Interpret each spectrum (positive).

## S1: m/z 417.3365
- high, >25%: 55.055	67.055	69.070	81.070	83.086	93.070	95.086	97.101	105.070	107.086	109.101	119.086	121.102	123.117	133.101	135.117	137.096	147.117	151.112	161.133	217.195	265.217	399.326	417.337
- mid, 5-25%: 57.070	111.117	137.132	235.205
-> Composition C27H45O3+; not identified further. Eluted at 627 s.
Candidates, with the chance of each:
- 18% Calcitriol, C=C1C(=CC=C2CCCC3(C)C2CCC3C(C)CCCC(C)(C)O)CC(O)CC1O as [M+H]+
- 5% 3-[(6Z,9Z,12Z)-octadeca-6,9,12-trienoyl]oxynonanoic acid, CCCCCC=CCC=CCC=CCCCCC(=O)OC(CCCCCC)CC(=O)O as [M+H-H2O]+
- 4% Secalciferol, C=C1CCC(O)CC1=CC=C1CCCC2(C)C1CCC2C(C)CCC(O)C(C)(C)O as [M+H]+
- 3% CCC=CCC=CCC=CCCCCCC(=O)OC(CCCC)CCCCCC(=O)O as [M+H-H2O]+
- 70% none of these
Annotated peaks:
- 55.055 C4H7+
- 57.070 C4H9+
- 67.055 C5H7+
- 69.070 C5H9+
- 81.070 C6H9+
- 83.086 C6H11+
- 93.070 C7H9+
- 95.086 C7H11+
- 97.101 C7H13+
- 105.070 C8H9+
- 107.086 C8H11+
- 109.101 C8H13+
- 111.117 C8H15+
- 119.086 C9H11+
- 121.102 C9H13+
- 123.117 C9H15+
- 133.101 C10H13+
- 135.117 C10H15+
- 137.096 C9H13O+
- 137.132 C10H17+
- 147.117 C11H15+
- 151.112 C10H15O+
- 161.133 C12H17+
- 217.195 C16H25+
- 235.205 C16H27O+
- 265.217 C17H29O2+
- 399.326 C27H43O2+
- 417.337 precursor

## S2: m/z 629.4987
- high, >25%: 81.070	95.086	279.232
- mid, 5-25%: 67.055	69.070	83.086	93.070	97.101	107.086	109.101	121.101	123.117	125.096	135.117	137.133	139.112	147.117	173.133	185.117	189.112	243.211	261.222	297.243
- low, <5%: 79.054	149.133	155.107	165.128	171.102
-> Composition C36H69O8+; not identified further. Eluted at 627 s.
Annotated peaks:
- 67.055 C5H7+
- 69.070 C5H9+
- 79.054 C6H7+
- 81.070 C6H9+
- 83.086 C6H11+
- 93.070 C7H9+
- 95.086 C7H11+
- 97.101 C7H13+
- 107.086 C8H11+
- 109.101 C8H13+
- 121.101 C9H13+
- 123.117 C9H15+
- 125.096 C8H13O+
- 135.117 C10H15+
- 137.133 C10H17+
- 139.112 C9H15O+
- 147.117 C11H15+
- 149.133 C11H17+
- 155.107 C9H15O2+
- 165.128 C11H17O+
- 171.102 C9H15O3+
- 173.133 C13H17+
- 185.117 C10H17O3+
- 189.112 C9H17O4+
- 243.211 C18H27+
- 261.222 C18H29O+
- 279.232 C18H31O2+
- 297.243 C18H33O3+

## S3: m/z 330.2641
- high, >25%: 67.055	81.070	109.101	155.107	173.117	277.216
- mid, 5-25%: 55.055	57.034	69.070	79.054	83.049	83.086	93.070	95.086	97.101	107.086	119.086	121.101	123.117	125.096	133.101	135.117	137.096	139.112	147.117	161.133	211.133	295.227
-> Composition C18H36NO4+; not identified further. Eluted at 634 s.
Annotated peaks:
- 55.055 C4H7+
- 57.034 C3H5O+
- 67.055 C5H7+
- 69.070 C5H9+
- 79.054 C6H7+
- 81.070 C6H9+
- 83.049 C5H7O+
- 83.086 C6H11+
- 93.070 C7H9+
- 95.086 C7H11+
- 97.101 C7H13+
- 107.086 C8H11+
- 109.101 C8H13+
- 119.086 C9H11+
- 121.101 C9H13+
- 123.117 C9H15+
- 125.096 C8H13O+
- 133.101 C10H13+
- 135.117 C10H15+
- 137.096 C9H13O+
- 139.112 C9H15O+
- 147.117 C11H15+
- 155.107 C9H15O2+
- 161.133 C12H17+
- 173.117 C9H17O3+
- 277.216 C18H29O2+
- 295.227 C18H31O3+

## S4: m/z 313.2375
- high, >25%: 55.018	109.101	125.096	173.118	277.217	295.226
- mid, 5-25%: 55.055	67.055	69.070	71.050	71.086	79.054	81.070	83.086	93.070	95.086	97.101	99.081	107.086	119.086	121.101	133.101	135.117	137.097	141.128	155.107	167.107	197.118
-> Composition C18H33O4+; not identified further. Eluted at 637 s.
Annotated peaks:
- 55.018 C3H3O+
- 55.055 C4H7+
- 67.055 C5H7+
- 69.070 C5H9+
- 71.050 C4H7O+
- 71.086 C5H11+
- 79.054 C6H7+
- 81.070 C6H9+
- 83.086 C6H11+
- 93.070 C7H9+
- 95.086 C7H11+
- 97.101 C7H13+
- 99.081 C6H11O+
- 107.086 C8H11+
- 109.101 C8H13+
- 119.086 C9H11+
- 121.101 C9H13+
- 125.096 C8H13O+
- 133.101 C10H13+
- 135.117 C10H15+
- 137.097 C9H13O+
- 141.128 C9H17O+
- 155.107 C9H15O2+
- 167.107 C10H15O2+
- 173.118 C9H17O3+
- 197.118 C11H17O3+
- 277.217 C18H29O2+
- 295.226 C18H31O3+

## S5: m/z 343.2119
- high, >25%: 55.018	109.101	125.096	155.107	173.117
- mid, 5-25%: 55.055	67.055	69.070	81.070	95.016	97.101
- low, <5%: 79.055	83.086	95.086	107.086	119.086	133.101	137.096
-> Composition C18H31O6+; not identified further. This ion alone may not settle the call. Eluted at 641 s.
Annotated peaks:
- 55.018 C3H3O+
- 55.055 C4H7+
- 67.055 C5H7+
- 69.070 C5H9+
- 79.055 C6H7+
- 81.070 C6H9+
- 83.086 C6H11+
- 95.086 C7H11+
- 97.101 C7H13+
- 107.086 C8H11+
- 109.101 C8H13+
- 119.086 C9H11+
- 125.096 C8H13O+
- 133.101 C10H13+
- 137.096 C9H13O+
- 155.107 C9H15O2+
- 173.117 C9H17O3+

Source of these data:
Instrument: Q Exactive
Material: Tomato
Extract: methanol-water 1:1
Method: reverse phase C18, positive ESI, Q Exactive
Title: Burger ingredients common human diet
